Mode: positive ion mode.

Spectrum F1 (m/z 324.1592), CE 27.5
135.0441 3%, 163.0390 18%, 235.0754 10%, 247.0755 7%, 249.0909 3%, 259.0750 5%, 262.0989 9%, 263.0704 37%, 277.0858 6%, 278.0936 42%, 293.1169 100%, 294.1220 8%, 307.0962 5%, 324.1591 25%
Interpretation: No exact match. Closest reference: N-Noratherosperminine, CNCCc1cc(OC)c(OC)c2c1ccc1ccccc12 ([M+H]+ 296.1645), shifted by +27.9949 (+CO). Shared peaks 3, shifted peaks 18. So [M+H]+ of C20H21NO3. The formula is firmer than the structure.
Peak assignments: 235.0754 = C16H11O2+ loss of C4H11NO; 247.0755 = C17H11O2+ loss of C3H11NO; 249.0909 = C17H13O2+ loss of C3H9NO; 278.0936 = C18H14O3+•; 293.1169 = C19H17O3+ loss of CH5N; 324.1591 = precursor

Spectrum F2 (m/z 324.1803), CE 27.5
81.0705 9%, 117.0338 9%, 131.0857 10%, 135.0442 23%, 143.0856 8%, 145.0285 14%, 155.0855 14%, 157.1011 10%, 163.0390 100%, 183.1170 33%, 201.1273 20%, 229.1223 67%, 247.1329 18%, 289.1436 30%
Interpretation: C17H26NO5+; most likely C17H22O5 as [M+NH4]+. No structure assigned.
Structure candidates for C17H22O5 [M+NH4]+, most likely first: Perymeniolide, C=C1C(=O)OC2C=C(COC(C)=O)CCC=C(CO)CCC12 (0.08); C=C1CCC(OC(C)=O)C2(C)CC3(O)OC(=O)C(C)=C3CC12 (0.05); C=C1C(=O)OC2CC3(C)C(O)CCC(=C)C3C(OC(C)=O)C12 (0.03); other (0.84)
Peak assignments: 81.0705 = C6H9+; 117.0338 = C8H5O+; 131.0857 = C10H11+; 135.0442 = C8H7O2+; 143.0856 = C11H11+; 145.0285 = C9H5O2+; 155.0855 = C12H11+; 157.1011 = C12H13+; 163.0390 = C9H7O3+; 183.1170 = C14H15+; 201.1273 = C14H17O+; 229.1223 = C15H17O2+ loss of C2H9NO3; 247.1329 = C15H19O3+ loss of C2H7NO2; 289.1436 = C17H21O4+ loss of H2O + NH3

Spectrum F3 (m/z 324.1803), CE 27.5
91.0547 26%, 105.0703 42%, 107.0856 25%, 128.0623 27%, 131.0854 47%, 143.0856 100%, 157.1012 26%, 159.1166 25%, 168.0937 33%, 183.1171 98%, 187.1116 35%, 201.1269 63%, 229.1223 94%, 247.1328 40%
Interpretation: C17H26NO5+; most likely C17H22O5 as [M+NH4]+. No structure assigned.
Peak assignments: 91.0547 = C7H7+; 105.0703 = C8H9+; 107.0856 = C8H11+; 128.0623 = C10H8+•; 131.0854 = C10H11+; 143.0856 = C11H11+; 157.1012 = C12H13+; 159.1166 = C12H15+; 168.0937 = C13H12+•; 183.1171 = C14H15+; 187.1116 = C13H15O+; 201.1269 = C14H17O+; 229.1223 = C15H17O2+ loss of C2H9NO3; 247.1328 = C15H19O3+ loss of C2H7NO2

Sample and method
Organism listed for the study: Liriodendron chinense
Mass spectrometer: Q Exactive
Title: Reference metabolome of Liriodendron chinense, several tissues, redundant spectra removed
